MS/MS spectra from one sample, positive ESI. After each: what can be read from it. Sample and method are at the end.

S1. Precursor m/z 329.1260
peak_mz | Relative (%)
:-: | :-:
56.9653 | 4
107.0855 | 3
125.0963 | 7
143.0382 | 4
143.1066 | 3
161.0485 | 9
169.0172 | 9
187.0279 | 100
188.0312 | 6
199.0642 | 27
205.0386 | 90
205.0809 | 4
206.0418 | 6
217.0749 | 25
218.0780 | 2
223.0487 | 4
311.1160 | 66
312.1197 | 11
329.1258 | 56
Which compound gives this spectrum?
No annotation. Retention time: 55 s.

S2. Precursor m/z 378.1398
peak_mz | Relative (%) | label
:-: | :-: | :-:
85.0285 | 10 | C4H5O2+
95.0492 | 7 | C6H7O+
97.0285 | 4 | C5H5O2+
123.0441 | 15 | C7H7O2+
127.0391 | 3 | 
140.0468 | 52 | C7H8O3+•
141.0503 | 3 | 
145.0496 | 3 | 
155.0704 | 68 | C8H11O3+
156.0739 | 6 | 
173.0809 | 3 | 
180.0866 | 6 | C6H14NO5+
181.0496 | 9 | C9H9O4+
199.0602 | 100 | C9H11O5+
200.0635 | 10 | 
Annotation?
[M+NH4]+ of C15H20O10: Glucosyringic acid, COc1cc(C(=O)O)cc(OC)c1OC1OC(CO)C(O)C(O)C1O, or an isomer much like it. Confidence 0.94. Retention time: 55 s.
Possible structures for C15H20O10 [M+NH4]+ (probability): Glucosyringic acid, COc1cc(C(=O)O)cc(OC)c1OC1OC(CO)C(O)C(O)C1O: 40%; Benzoic acid + 1O, 2MeO, O-Hex, COc1cc(C(=O)OC2OC(CO)C(O)C(O)C2O)cc(OC)c1O: 12%; none of these: 48%

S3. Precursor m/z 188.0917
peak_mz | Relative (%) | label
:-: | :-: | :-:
69.0338 | 4 | 
69.0702 | 6 | C5H9+
79.0544 | 4 | C6H7+
81.0701 | 13 | C6H9+
93.0699 | 3 | 
95.0856 | 4 | 
97.0285 | 18 | C5H5O2+ (loss of C3H9NO2)
97.0648 | 5 | C6H9O+ (loss of C2H5NO3)
99.0805 | 3 | 
107.0491 | 10 | C7H7O+ (loss of CH7NO3)
109.0649 | 27 | C7H9O+ (loss of CH5NO3)
111.0442 | 4 | 
111.0805 | 5 | C7H11O+ (loss of CH3NO3)
118.0463 | 4 | 
123.0805 | 6 | 
125.0598 | 11 | C7H9O2+ (loss of CH5NO2)
127.0754 | 3 | 
129.0546 | 3 | 
135.0441 | 15 | C8H7O2+ (loss of 2 H2O + NH3)
141.0911 | 7 | 
143.0335 | 5 | C6H7O4+ (loss of C2H7N)
143.0703 | 3 | 
151.0758 | 3 | 
153.0547 | 26 | C8H9O3+ (loss of H2O + NH3)
161.0486 | 5 | 
169.0863 | 3 | 
171.0653 | 100 | C8H11O4+ (loss of NH3)
172.0687 | 9 | 
Annotation?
C8H14NO4+; most likely C8H10O4 as [M+NH4]+. No structure assigned. Confidence 0.95. Retention time: 56 s.

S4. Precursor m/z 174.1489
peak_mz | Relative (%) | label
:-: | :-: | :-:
56.9653 | 4 | 
69.0338 | 2 | 
71.0494 | 4 | C4H7O+
71.0858 | 5 | C5H11+
81.0700 | 3 | C6H9+ (loss of C3H11NO2)
85.0284 | 4 | C4H5O2+ (loss of C5H15N)
86.0601 | 50 | C4H8NO+ (loss of C5H12O)
87.0441 | 81 | C4H7O2+ (loss of C5H13N)
88.0476 | 4 | 
88.1121 | 28 | C5H14N+ (loss of C4H6O2)
93.0700 | 4 | C7H9+ (loss of C2H11NO2)
95.0492 | 3 | 
95.0856 | 6 | C7H11+ (loss of C2H9NO2)
97.0648 | 10 | C6H9O+ (loss of C3H11NO)
99.0441 | 6 | 
109.0649 | 3 | 
109.1014 | 3 | 
111.0805 | 5 | C7H11O+ (loss of C2H9NO)
113.0596 | 3 | 
118.0464 | 6 | 
127.0757 | 4 | 
130.0283 | 6 | 
131.0361 | 3 | 
139.0334 | 3 | 
139.0753 | 7 | 
155.1066 | 8 | 
156.1383 | 14 | C9H18NO+ (loss of H2O)
174.1489 | 100 | C9H20NO2+ precursor
What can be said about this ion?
C9H20NO2+; most likely C9H19NO2 as [M+H]+. No structure assigned. Confidence 0.98. Retention time: 59 s.
Possible structures for C9H19NO2 [M+H]+ (probability): 4-(pentylamino)butanoic acid, CCCCCNCCCC(=O)O: 37%; 4-(3-methylbutylamino)butanoic acid, CC(C)CCNCCCC(=O)O: 5%; 4-(2-methylbutylamino)butanoic acid, CCC(C)CNCCCC(=O)O: 4%; none of these: 54%

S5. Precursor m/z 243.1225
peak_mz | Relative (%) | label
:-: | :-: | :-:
81.0702 | 33 | C6H9+
83.0492 | 28 | C5H7O+
93.0699 | 28 | C7H9+
94.0650 | 27 | 
95.0492 | 72 | C6H7O+
95.0854 | 32 | C7H11+
97.0647 | 39 | C6H9O+
99.0441 | 40 | C5H7O2+
107.0857 | 34 | C8H11+
109.0650 | 37 | C7H9O+
111.0441 | 35 | C6H7O2+
113.0598 | 29 | C6H9O2+
123.0803 | 41 | 
125.0599 | 38 | C7H9O2+
129.0547 | 100 | C6H9O3+
137.0596 | 28 | C8H9O2+
139.0757 | 49 | C8H11O2+
143.0942 | 38 | 
149.0961 | 40 | C10H13O+ (loss of C2H6O4)
155.0700 | 46 | C8H11O3+ (loss of C4H8O2)
161.0960 | 29 | C11H13O+ (loss of CH6O4)
165.0915 | 38 | C10H13O2+ (loss of C2H6O3)
167.0705 | 68 | C9H11O3+ (loss of C3H8O2)
185.0811 | 47 | C9H13O4+ (loss of C3H6O)
193.1389 | 33 | 
200.1280 | 42 | 
207.1015 | 30 | C12H15O3+ (loss of 2 H2O)
243.1218 | 37 | C12H19O5+ precursor
Annotation?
Tentative composition C12H19O5+. Confidence 0.86. Retention time: 59 s.

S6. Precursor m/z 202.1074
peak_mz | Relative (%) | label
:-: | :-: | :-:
67.0546 | 4 | C5H7+
71.0495 | 5 | C4H7O+
81.0702 | 5 | C6H9+
83.0494 | 5 | C5H7O+
84.9598 | 12 | 
93.0700 | 9 | C7H9+
95.0493 | 10 | C6H7O+
95.0856 | 9 | C7H11+
97.0649 | 9 | C6H9O+
99.0442 | 14 | C5H7O2+
107.0490 | 5 | C7H7O+ (loss of C2H9NO3)
109.0649 | 6 | C7H9O+ (loss of C2H7NO3)
111.0805 | 6 | C7H11O+ (loss of C2H5NO3)
113.0598 | 8 | C6H9O2+ (loss of C3H7NO2)
119.0859 | 5 | 
121.0650 | 11 | C8H9O+ (loss of CH7NO3)
123.0806 | 10 | 
125.0598 | 32 | C7H9O2+ (loss of C2H7NO2)
137.0961 | 5 | 
139.0755 | 15 | C8H11O2+ (loss of CH5NO2)
149.0600 | 40 | C9H9O2+ (loss of 2 H2O + NH3)
155.0702 | 5 | C8H11O3+ (loss of CH5NO)
165.0913 | 8 | 
167.0705 | 100 | C9H11O3+ (loss of H2O + NH3)
168.0738 | 13 | 
183.1019 | 7 | 
185.0811 | 37 | C9H13O4+ (loss of NH3)
202.1078 | 4 | C9H16NO4+ precursor
Identity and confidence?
C9H16NO4+; most likely C9H12O4 as [M+NH4]+. No structure assigned. Confidence 0.93. Retention time: 60 s.

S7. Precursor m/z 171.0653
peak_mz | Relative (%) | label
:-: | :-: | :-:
55.0183 | 10 | C3H3O+
55.0547 | 9 | C4H7+
72.0447 | 9 | 
79.0544 | 44 | C6H7+ (loss of C2H4O4)
81.0701 | 32 | C6H9+ (loss of C2H2O4)
83.0856 | 8 | C6H11+ (loss of C2O4)
87.0442 | 11 | C4H7O2+ (loss of C4H4O2)
89.0710 | 13 | 
93.0699 | 11 | C7H9+ (loss of CH2O4)
95.0492 | 12 | C6H7O+ (loss of C2H4O3)
97.0649 | 30 | C6H9O+ (loss of C2H2O3)
107.0492 | 95 | C7H7O+ (loss of CH2O2 + H2O)
107.0856 | 10 | 
108.0525 | 9 | 
109.0649 | 100 | C7H9O+ (loss of CH2O3)
110.0681 | 12 | 
111.0441 | 16 | C6H7O2+ (loss of C2H4O2)
111.0804 | 17 | 
119.0605 | 8 | 
125.0598 | 55 | C7H9O2+ (loss of CH2O2)
125.0962 | 11 | 
126.0631 | 12 | 
135.0441 | 50 | C8H7O2+ (loss of 2 H2O)
139.0391 | 20 | C7H7O3+ (loss of CH4O)
148.9773 | 10 | 
153.0547 | 78 | C8H9O3+ (loss of H2O)
153.0907 | 8 | 
171.0653 | 61 | C8H11O4+ precursor
What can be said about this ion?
Composition C8H11O4+; not identified further. Confidence 1.00. Possibly an in-source product of S3. Retention time: 57 s.

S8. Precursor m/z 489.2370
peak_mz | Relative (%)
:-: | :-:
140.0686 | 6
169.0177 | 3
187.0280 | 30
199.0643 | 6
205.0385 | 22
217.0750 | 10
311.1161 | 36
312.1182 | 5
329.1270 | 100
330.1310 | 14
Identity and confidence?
Unassigned. Retention time: 55 s.

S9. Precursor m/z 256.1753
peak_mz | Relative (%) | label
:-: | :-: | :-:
89.0597 | 100 | C4H9O2+ (*CCOCCO)
90.0630 | 5 | 
133.0860 | 58 | C6H13O3+ (*CCOCCOCCO)
134.0893 | 4 | 
151.0965 | 6 | C6H15O4+ (*OCCOCCOCCO)
177.1122 | 9 | C8H17O4+ (*CCOCCOCCOCCO)
195.1229 | 4 | 
239.1490 | 54 | C10H23O6+ (loss of NH3)
240.1524 | 7 | 
What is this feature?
C10H22O6, seen as [M+NH4]+; assigned to pentaethylene glycol, OCCOCCOCCOCCOCCO. Confidence 0.91. Retention time: 58 s.
Possible structures for C10H22O6 [M+NH4]+ (probability): pentaethylene glycol, OCCOCCOCCOCCOCCO: 91%; none of these: 9%

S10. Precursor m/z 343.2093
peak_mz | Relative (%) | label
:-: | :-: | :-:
105.0336 | 12 | C7H5O+
163.0755 | 18 | C10H11O2+
164.0787 | 2 | 
181.0498 | 3 | 
183.0993 | 100 | C8H16NaO3+
184.1028 | 9 | 
Identity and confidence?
Composition C16H32NaO6+; not identified further. Confidence 0.97. Retention time: 54 s.

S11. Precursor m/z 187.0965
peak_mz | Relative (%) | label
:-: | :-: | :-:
55.9349 | 18 | 
67.0546 | 14 | C5H7+
71.0495 | 27 | C4H7O+
79.0544 | 18 | C6H7+
81.0701 | 81 | C6H9+
83.0492 | 17 | C5H7O+
85.0284 | 16 | C4H5O2+
85.0649 | 14 | C5H9O+
93.0699 | 23 | C7H9+ (loss of C2H6O4)
95.0856 | 61 | C7H11+ (loss of C2H4O4)
97.0284 | 21 | C5H5O2+ (loss of C4H10O2)
97.0649 | 30 | C6H9O+ (loss of C3H6O3)
99.0442 | 15 | C5H7O2+ (loss of C4H8O2)
99.0805 | 32 | C6H11O+ (loss of C3H4O3)
105.0700 | 25 | C8H9+ (loss of CH6O4)
107.0857 | 18 | C8H11+ (loss of CH4O4)
109.0649 | 55 | C7H9O+ (loss of C2H6O3)
109.1014 | 16 | C8H13+ (loss of CH2O4)
111.0804 | 14 | C7H11O+ (loss of C2H4O3)
123.0806 | 99 | 
123.1167 | 21 | 
125.0598 | 46 | C7H9O2+ (loss of C2H6O2)
127.0757 | 27 | C7H11O2+ (loss of C2H4O2)
141.0911 | 100 | C8H13O2+ (loss of CH2O2)
151.0756 | 97 | C9H11O2+ (loss of 2 H2O)
153.0918 | 17 | 
163.9402 | 20 | 
169.0860 | 50 | C9H13O3+ (loss of H2O)
What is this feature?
Composition C9H15O4+; not identified further. May be an in-source fragment. Confidence 1.00. Retention time: 60 s.

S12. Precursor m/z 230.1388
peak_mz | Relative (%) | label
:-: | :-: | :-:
71.0494 | 12 | C4H7O+
81.0701 | 12 | C6H9+
93.0700 | 27 | C7H9+
95.0856 | 11 | C7H11+
97.0648 | 11 | C6H9O+
99.0442 | 28 | C5H7O2+
105.0700 | 11 | C8H9+
107.0854 | 16 | C8H11+
109.0648 | 11 | C7H9O+
111.0805 | 18 | C7H11O+
114.0915 | 12 | 
115.0949 | 13 | 
123.0806 | 19 | 
125.0597 | 12 | C7H9O2+
130.1227 | 12 | 
133.1013 | 100 | C10H13+ (loss of CH7NO4)
134.1046 | 17 | 
135.0805 | 27 | 
149.0961 | 11 | C10H13O+ (loss of CH7NO3)
151.0391 | 12 | 
151.0758 | 13 | C9H11O2+ (loss of C2H9NO2)
153.0909 | 14 | C9H13O2+ (loss of C2H7NO2)
167.0710 | 12 | C9H11O3+ (loss of C2H9NO)
175.1119 | 58 | 
193.1223 | 58 | 
194.1256 | 11 | 
195.1020 | 17 | C11H15O3+ (loss of H2O + NH3)
211.1324 | 11 | 
Annotation?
C11H20NO4+; most likely C11H16O4 as [M+NH4]+. No structure assigned. Confidence 0.96. Retention time: 61 s.

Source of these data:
Organism or sample type: Homo sapiens
Acquired on: Q Exactive
Study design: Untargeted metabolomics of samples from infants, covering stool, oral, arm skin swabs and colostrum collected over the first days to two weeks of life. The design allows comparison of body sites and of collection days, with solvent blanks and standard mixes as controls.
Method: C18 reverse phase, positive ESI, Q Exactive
Material: oral cavity swab
Time: day 1
Extract: ethanol-water (9:1)
Accession: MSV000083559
